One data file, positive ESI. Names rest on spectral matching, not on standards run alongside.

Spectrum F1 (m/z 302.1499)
134.0601   100 C8H8NO+ / 164.0710   21 C9H10NO2+ / 285.1231   15 C16H17N2O3+ / 74.0967   12 C4H12N+ / 135.0634   11 / 107.0491   11 C7H7O+ / 99.0440   8 C5H7O2+ / 106.0650   8 C7H8N+ / 111.1168   7 C8H15+ / 113.0598   7 C6H9O2+ / 97.0647   6 C6H9O+ / 132.0443   6 C8H6NO+ / 267.1581   5 / 268.7125   5
Likely formula C16H16N2O3 ([M+NH4]+, ion C16H20N3O3+). (p = 0.86). RT = 221 s.
Candidates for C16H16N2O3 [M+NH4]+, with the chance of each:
- 19% COC(=O)Nc1ccc(Cc2ccc(NC=O)cc2)cc1 (in silico)
- 81% not listed

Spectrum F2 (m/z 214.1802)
95.0856   100 C7H11+ / 80.0497   73 / 81.0337   68 C5H5O+ / 81.0701   38 C6H9+ / 161.1322   32 C12H17+ / 100.1121   30 / 67.0546   27 C5H7+ / 109.1013   22 C8H13+ / 85.0649   21 C5H9O+ / 83.0857   20 C6H11+ / 73.0399   19 / 137.0712   18 / 72.0811   17 / 69.0703   15 C5H9+
Composition C12H24NO2+; not identified further. (p = 1.00). RT = 219 s

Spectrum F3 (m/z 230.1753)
212.1647   100 C12H22NO2+ / 195.1380   60 C12H19O2+ / 149.1326   34 C11H17+ / 166.1589   23 C11H20N+ / 121.1011   22 C9H13+ / 137.0959   21 C9H13O+ / 83.0857   19 C6H11+ / 213.1675   17 / 177.1272   17 C12H17O+ / 109.1012   16 C8H13+ / 213.1485   13 C12H21O3+ / 135.1169   13 C10H15+ / 107.0856   13 C8H11+ / 95.0856   11 C7H11+
Composition C12H24NO3+; not identified further. (p = 1.00). RT = 203 s

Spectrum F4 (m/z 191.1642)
59.0497   100 C3H7O+ / 73.0288   55 C3H5O2+ / 57.0704   23 C4H9+ / 96.0445   8 / 128.0194   8 / 133.0648   6 / 108.0444   6 / 60.0530   5 / 164.0708   5 / 122.0601   5 / 118.0864   4
Likely formula C10H22O3 ([M+H]+, ion C10H23O3+). (p = 0.97). RT = 205 s.
Candidates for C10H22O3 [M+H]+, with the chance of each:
- 22% 1-(1-butoxypropan-2-yloxy)propan-2-ol, CCCCOCC(C)OCC(C)O
- 6% 2-(2-butoxypropoxy)propan-1-ol, CCCCOC(C)COC(C)CO
- 4% 3-(3-butoxypropoxy)propan-1-ol, CCCCOCCCOCCCO (in silico)
- 68% not listed

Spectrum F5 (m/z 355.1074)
305.0706   100 C13H13N4O3S+ / 259.1192   100 C13H15N4O2+ / 90.9768   30 / 260.1232   17 / 257.1037   16 C13H13N4O2+ / 244.0957   15 C12H12N4O2+• / 306.0743   15 / 220.9344   12 / 243.0872   12 C12H11N4O2+ / 288.9217   8 / 168.0766   6 C7H10N3O2+ / 91.8926   6 / 200.0819   6 C11H10N3O+ / 323.0794   5
Likely formula C14H18N4O5S ([M+H]+, ion C14H19N4O5S+). (p = 0.95). RT = 214 s

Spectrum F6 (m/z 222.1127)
165.0547   100 C9H9O3+ / 93.0699   99 C7H9+ / 180.1747   93 / 163.1482   54 / 81.0700   49 C6H9+ / 121.0648   45 C8H9O+ / 107.0856   37 C8H11+ / 83.0857   37 C6H11+ / 95.0856   36 C7H11+ / 58.0656   35 C3H8N+ / 79.0545   35 C6H7+ / 121.1012   34 C9H13+ / 208.1695   33 / 149.1326   30
Composition C12H16NO3+; not identified further. (p = 0.98). RT = 219 s

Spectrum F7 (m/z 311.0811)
311.0810   100 C12H15N4O4S+ (precursor) / 156.0769   67 C6H10N3O2+ / 156.0114   57 C6H6NO2S+ / 108.0444   29 C6H6NO+ / 245.1035   15 C12H13N4O2+ / 92.0495   12 C6H6N+ / 218.0232   10 C6H8N3O4S+ / 157.0801   4 / 155.0690   4 / 157.0151   4 / 68.0499   3 / 154.0612   3 C6H8N3O2+
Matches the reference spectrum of Sulfadimethoxine. Formula C12H14N4O4S, ion [M+H]+, structure O(C)c1cc(NS(=O)(=O)c2ccc(N)cc2)nc(OC)n1. The spectrum does not separate it from Sulfadoxine (COc1ncnc(NS(=O)(=O)c2ccc(N)cc2)c1OC). RT = 188 s

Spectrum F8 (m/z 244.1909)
226.1803   100 C13H24NO2+ / 180.1748   34 C12H22N+ / 227.1837   16 / 163.1482   15 C12H19+ / 208.1698   14 C13H22NO+ / 81.0701   12 C6H9+ / 83.0857   11 C6H11+ / 95.0856   9 C7H11+ / 107.0856   8 C8H11+ / 181.1587   7 C12H21O+ / 121.1012   7 C9H13+ / 97.1013   6 C7H13+ / 173.1326   6 C13H17+ / 198.1851   5 C12H24NO+
Likely formula C13H25NO3 ([M+H]+, ion C13H26NO3+). Likely class: Fatty Acyls. (p = 0.98). RT = 218 s.
Candidates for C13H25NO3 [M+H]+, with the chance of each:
- 21% 13-amino-13-oxotridecanoic acid, NC(=O)CCCCCCCCCCCC(=O)O (in silico)
- 79% not listed

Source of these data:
Species: Homo sapiens
Acquired on: Q Exactive
Material: human milk
Repository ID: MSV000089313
